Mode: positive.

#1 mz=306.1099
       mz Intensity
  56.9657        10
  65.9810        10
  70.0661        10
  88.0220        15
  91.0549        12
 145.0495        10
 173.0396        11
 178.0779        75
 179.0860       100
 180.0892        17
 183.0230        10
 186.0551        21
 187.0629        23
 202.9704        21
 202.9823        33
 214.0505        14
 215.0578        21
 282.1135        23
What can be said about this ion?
The ion is C17H17NNaO3+. Another ion of the same compound would help confirm this. Confidence 0.97. RT = 7.8 min CE 55.
Peak formulas, by exact mass: 70.0661 C4H8N+; 91.0549 C7H7+; 178.0779 C14H10+•; 179.0860 C14H11+ (C3H6NNaO3 lost); 186.0551 C11H8NO2+ (C6H9NaO lost); 187.0629 C11H9NO2+•; 214.0505 C12H8NO3+ (C5H9Na lost); 215.0578 C12H9NO3+•; 282.1135 C17H16NO3+ (HNa lost)

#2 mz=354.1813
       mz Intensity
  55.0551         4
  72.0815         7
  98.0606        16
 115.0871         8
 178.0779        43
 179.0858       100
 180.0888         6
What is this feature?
Tentative composition C20H24N3O3+. Confidence 0.66. RT = 7.6 min CE 55.
Peak formulas, by exact mass: 55.0551 C4H7+; 72.0815 C4H10N+; 98.0606 C5H8NO+; 115.0871 C5H11N2O+; 178.0779 C14H10+•; 179.0858 C14H11+ (C6H13N3O3 lost)
Ranked candidates: 9H-fluoren-9-ylmethyl N-(4-isocyanatobutyl)carbamate, O=C=NCCCCNC(=O)OCC1c2ccccc2-c2ccccc21 as [M+NH4]+: 12%; NC(=O)NCCCCNC(=O)OCC1c2ccccc2-c2ccccc21 as [M+H]+ (in silico): 7%; other: 81%

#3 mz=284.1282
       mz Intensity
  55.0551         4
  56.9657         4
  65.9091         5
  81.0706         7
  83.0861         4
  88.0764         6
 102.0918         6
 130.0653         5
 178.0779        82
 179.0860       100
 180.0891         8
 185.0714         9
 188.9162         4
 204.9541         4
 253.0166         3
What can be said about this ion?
The ion is C17H18NO3+. Class: Fluorenes. Confidence 0.99. RT = 7.8 min CE 55.
Peak formulas, by exact mass: 55.0551 C4H7+; 81.0706 C6H9+; 83.0861 C6H11+; 178.0779 C14H10+•; 179.0860 C14H11+ (C3H7NO3 lost)

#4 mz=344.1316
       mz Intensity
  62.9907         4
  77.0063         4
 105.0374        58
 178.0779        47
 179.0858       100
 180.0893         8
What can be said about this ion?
The ion is C19H22NO3S+. Confidence 0.96. RT = 7.5 min CE 55.
Peak formulas, by exact mass: 77.0063 C2H5OS+; 105.0374 C4H9OS+; 178.0779 C14H10+•; 179.0858 C14H11+ (C5H11NO3S lost)

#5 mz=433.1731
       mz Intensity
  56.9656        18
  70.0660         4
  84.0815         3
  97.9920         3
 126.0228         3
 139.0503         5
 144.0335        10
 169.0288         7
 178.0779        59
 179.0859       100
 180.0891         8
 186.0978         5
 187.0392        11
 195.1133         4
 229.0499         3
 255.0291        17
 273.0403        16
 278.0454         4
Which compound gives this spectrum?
Likely formula C23H26N2O5 ([M+Na]+, ion C23H26N2NaO5+). Class: Fluorenes. Another ion of the same compound would help confirm this. Confidence 0.91. RT = 7.8 min CE 55.
Peak formulas, by exact mass: 70.0660 C4H8N+; 139.0503 C6H7N2O2+; 178.0779 C14H10+•; 179.0859 C14H11+; 187.0392 C11H7O3+; 195.1133 C10H15N2O2+; 273.0403 C15H8NNaO3+•

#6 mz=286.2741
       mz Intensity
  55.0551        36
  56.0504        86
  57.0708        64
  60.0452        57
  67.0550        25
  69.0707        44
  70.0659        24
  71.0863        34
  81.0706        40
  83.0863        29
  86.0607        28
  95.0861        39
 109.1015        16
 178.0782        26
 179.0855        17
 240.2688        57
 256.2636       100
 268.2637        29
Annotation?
The ion is C17H36NO2+. Class: Organooxygen compounds. Confidence 1.00. RT = 7.7 min CE 55.
Peak formulas, by exact mass: 55.0551 C4H7+; 56.0504 C3H6N+; 57.0708 C4H9+; 60.0452 C2H6NO+; 67.0550 C5H7+; 69.0707 C5H9+; 70.0659 C4H8N+; 71.0863 C5H11+; 81.0706 C6H9+; 83.0863 C6H11+; 86.0607 C4H8NO+; 95.0861 C7H11+ (C10H25NO2 lost); 109.1015 C8H13+ (C9H23NO2 lost); 240.2688 C16H34N+ (CH2O2 lost); 256.2636 C16H34NO+ (CH2O lost); 268.2637 C17H34NO+ (H2O lost)

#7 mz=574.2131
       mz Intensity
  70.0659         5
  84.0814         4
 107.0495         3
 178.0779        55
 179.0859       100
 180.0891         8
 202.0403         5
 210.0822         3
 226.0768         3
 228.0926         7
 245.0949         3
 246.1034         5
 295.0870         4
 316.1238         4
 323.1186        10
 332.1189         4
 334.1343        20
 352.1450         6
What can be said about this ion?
Formula only (level 4): C30H29ClFN7O2, [M+H]+. RT = 7.6 min CE 55.
Peak formulas, by exact mass: 70.0659 C4H8N+; 178.0779 C9H9FN3+; 179.0859 C14H11+; 228.0926 C7H16ClFN3O2+; 246.1034 C16H12N3+; 295.0870 C20H11N2O+; 332.1189 C23H14N3+; 334.1343 C23H16N3+; 352.1450 C23H18N3O+

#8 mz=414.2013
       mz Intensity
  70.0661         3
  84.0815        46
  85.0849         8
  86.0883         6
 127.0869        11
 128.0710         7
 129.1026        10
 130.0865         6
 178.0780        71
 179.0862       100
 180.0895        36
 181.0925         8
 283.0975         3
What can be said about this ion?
The ion is C22H28N3O5+. Another ion of the same compound would help confirm this. Confidence 0.92. RT = 7.7 min CE 55.
Peak formulas, by exact mass: 84.0815 C5H10N+; 127.0869 C6H11N2O+; 128.0710 C6H10NO2+; 129.1026 C6H13N2O+; 130.0865 C6H12NO2+; 178.0780 C14H10+•; 179.0862 C14H11+

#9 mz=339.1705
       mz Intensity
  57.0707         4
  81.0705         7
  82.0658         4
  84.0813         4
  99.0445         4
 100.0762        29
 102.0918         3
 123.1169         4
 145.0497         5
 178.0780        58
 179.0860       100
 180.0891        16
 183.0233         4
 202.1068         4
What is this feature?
Likely formula C20H22N2O3 ([M+H]+, ion C20H23N2O3+). Confidence 0.74. RT = 7.7 min CE 55.
Peak formulas, by exact mass: 57.0707 C4H9+; 81.0705 C6H9+; 82.0658 C5H8N+; 84.0813 C5H10N+; 100.0762 C5H10NO+; 178.0780 C14H10+•; 179.0860 C14H11+ (C6H12N2O3 lost)

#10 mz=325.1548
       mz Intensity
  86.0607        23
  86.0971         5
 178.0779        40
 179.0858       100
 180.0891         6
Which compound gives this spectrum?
Likely formula C19H20N2O3 ([M+H]+, ion C19H21N2O3+). Confidence 0.85. RT = 7.5 min CE 55.
Peak formulas, by exact mass: 86.0607 C4H8NO+; 86.0971 C5H12N+; 178.0779 C14H10+•; 179.0858 C14H11+ (C5H10N2O3 lost)

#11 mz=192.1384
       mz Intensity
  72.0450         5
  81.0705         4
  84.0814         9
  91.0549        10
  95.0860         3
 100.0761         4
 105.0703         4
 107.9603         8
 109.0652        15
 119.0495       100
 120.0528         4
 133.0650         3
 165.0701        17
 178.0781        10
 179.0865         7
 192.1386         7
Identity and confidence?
The ion is C12H18NO+. Class: Benzene and substituted derivatives. Confidence 1.00. RT = 7.8 min CE 55.
Peak formulas, by exact mass: 72.0450 C3H6NO+ (C9H12 lost); 84.0814 C5H10N+ (C7H8O lost); 91.0549 C7H7+ (C5H11NO lost); 100.0761 C5H10NO+ (C7H8 lost); 105.0703 C8H9+ (C4H9NO lost); 109.0652 C7H9O+ (C5H9N lost); 119.0495 C8H7O+ (C4H11N lost); 192.1386 precursor

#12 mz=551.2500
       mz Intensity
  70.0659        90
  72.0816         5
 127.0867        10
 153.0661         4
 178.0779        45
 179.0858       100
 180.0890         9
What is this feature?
The ion is C29H35N4O7+. Class: Polypeptides. Confidence 0.95. RT = 7.8 min CE 55.
Peak formulas, by exact mass: 70.0659 C4H8N+; 72.0816 C4H10N+; 127.0867 C6H11N2O+; 153.0661 C7H9N2O2+; 178.0779 C14H10+•; 179.0858 C14H11+

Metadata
Organism: Bacteroides thetaiotaomicron
Acquired on: Thermo Q-Exactive HF
Run details: strain: ATCC 29148; method: Fmoc-derivatization-LC-HRMS; treatment: 13C-labelled inulin tracer; material: microbial cells; time: 24 h
Dataset: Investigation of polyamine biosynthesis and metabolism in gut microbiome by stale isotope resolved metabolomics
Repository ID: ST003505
